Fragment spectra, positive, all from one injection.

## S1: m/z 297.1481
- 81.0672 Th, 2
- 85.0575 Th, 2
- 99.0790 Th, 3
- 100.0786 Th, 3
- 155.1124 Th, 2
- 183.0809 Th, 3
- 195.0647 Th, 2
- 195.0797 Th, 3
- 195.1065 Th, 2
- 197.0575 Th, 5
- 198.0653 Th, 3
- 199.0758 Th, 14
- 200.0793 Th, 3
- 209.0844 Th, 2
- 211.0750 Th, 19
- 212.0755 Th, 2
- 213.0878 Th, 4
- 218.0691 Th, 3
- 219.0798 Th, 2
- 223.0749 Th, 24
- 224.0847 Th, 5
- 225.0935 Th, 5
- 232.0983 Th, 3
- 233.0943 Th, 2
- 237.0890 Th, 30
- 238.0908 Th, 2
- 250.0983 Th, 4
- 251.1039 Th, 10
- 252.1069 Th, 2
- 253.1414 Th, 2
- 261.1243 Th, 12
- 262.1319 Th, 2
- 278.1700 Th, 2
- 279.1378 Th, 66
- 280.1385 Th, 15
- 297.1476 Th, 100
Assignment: Ion formula C19H21O3+; adduct and structure open. Confidence 1.00. Retention time: 2.9 min.
Peak formulas, by exact mass: 183.0809 C13H11O+ loss of C6H10O2; 197.0575 C13H9O2+ loss of C6H12O; 199.0758 C13H11O2+ loss of C6H10O; 211.0750 C14H11O2+ loss of C5H10O; 213.0878 C14H13O2+ loss of C5H8O; 223.0749 C15H11O2+ loss of C4H10O; 237.0890 C16H13O2+ loss of C3H8O; 251.1039 C17H15O2+ loss of C2H6O; 261.1243 C19H17O+ loss of 2 H2O; 279.1378 C19H19O2+ loss of H2O; 297.1476 C19H21O3+ precursor

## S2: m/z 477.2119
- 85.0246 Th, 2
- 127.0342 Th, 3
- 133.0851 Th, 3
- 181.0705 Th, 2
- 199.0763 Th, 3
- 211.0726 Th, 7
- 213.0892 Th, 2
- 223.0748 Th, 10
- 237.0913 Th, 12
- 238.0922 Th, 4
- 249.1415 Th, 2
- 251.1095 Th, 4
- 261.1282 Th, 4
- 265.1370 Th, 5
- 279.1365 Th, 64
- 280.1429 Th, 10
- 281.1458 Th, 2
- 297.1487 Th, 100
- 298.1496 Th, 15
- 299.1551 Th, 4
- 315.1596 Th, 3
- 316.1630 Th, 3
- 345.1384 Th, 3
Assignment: C25H33O9+; most likely C25H32O9 as [M+H]+. No structure assigned. Confidence 0.97. Retention time: 2.9 min.
Peak formulas, by exact mass: 211.0726 C14H11O2+; 223.0748 C15H11O2+; 237.0913 C16H13O2+; 279.1365 C19H19O2+ loss of C6H14O7; 297.1487 C19H21O3+ loss of C6H12O6

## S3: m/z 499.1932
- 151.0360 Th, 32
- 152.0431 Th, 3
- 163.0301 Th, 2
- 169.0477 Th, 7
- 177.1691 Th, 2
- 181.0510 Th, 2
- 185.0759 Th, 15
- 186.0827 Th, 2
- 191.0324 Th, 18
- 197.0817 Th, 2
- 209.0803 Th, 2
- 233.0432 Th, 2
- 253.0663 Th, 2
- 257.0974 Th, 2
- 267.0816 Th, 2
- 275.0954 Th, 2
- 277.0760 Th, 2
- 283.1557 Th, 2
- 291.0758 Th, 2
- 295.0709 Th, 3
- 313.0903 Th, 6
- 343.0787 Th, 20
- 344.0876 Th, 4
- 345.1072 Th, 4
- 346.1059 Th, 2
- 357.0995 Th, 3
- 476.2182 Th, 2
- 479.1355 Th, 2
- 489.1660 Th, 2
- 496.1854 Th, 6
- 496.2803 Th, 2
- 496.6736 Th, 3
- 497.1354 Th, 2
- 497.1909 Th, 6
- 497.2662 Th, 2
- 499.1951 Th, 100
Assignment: C25H32NaO9+; most likely C25H32O9 as [M+Na]+. No structure assigned. This ion alone may not settle the call. Confidence 0.92. Retention time: 2.9 min.
Peak formulas, by exact mass: 151.0360 C6H8NaO3+; 185.0759 C7H14NaO4+; 197.0817 C10H13O4+; 209.0803 C11H13O4+; 283.1557 C15H23O5+; 345.1072 C22H17O4+ loss of C3H15NaO5; 499.1951 C25H32NaO9+ precursor

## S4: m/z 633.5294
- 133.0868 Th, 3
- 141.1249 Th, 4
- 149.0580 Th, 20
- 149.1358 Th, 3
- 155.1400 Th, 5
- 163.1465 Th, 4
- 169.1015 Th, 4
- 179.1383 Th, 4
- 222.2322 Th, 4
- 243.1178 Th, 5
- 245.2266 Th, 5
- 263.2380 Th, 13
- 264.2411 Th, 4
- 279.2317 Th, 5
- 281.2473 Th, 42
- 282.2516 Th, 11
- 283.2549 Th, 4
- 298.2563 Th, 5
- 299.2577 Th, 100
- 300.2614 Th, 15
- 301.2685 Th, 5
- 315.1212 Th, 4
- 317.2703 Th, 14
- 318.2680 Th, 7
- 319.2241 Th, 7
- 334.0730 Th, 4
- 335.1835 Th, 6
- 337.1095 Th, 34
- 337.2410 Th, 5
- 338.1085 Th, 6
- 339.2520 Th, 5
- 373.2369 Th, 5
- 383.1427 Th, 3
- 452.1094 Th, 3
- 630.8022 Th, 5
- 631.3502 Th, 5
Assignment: Ion formula C36H73O8+; adduct and structure open. Class: Fatty Acyls. Confidence 1.00. Retention time: 4.3 min.
Peak formulas, by exact mass: 149.0580 C9H9O2+; 163.1465 C12H19+; 245.2266 C18H29+; 263.2380 C18H31O+; 279.2317 C18H31O2+; 281.2473 C18H33O2+; 299.2577 C18H35O3+; 317.2703 C18H37O4+; 319.2241 C20H31O3+; 339.2520 C20H35O4+

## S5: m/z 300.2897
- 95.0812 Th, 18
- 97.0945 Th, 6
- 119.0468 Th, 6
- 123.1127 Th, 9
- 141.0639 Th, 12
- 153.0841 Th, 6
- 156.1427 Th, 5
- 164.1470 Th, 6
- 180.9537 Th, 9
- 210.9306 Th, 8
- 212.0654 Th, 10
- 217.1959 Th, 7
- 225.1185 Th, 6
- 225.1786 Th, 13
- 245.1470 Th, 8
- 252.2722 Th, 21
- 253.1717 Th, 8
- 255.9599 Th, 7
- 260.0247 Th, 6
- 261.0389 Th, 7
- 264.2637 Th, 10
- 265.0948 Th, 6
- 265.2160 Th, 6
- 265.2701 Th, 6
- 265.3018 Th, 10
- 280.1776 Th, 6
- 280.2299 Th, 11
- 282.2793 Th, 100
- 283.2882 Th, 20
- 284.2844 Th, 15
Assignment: Ion formula C18H38NO2+; adduct and structure open. Confidence 1.00. Retention time: 4.3 min.
Peak formulas, by exact mass: 282.2793 C18H36NO+ loss of H2O

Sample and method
Organism: Homo sapiens
Acquired on: maXis
Material: skin
Clinical group: healthy
Data set: DrugMetabolism
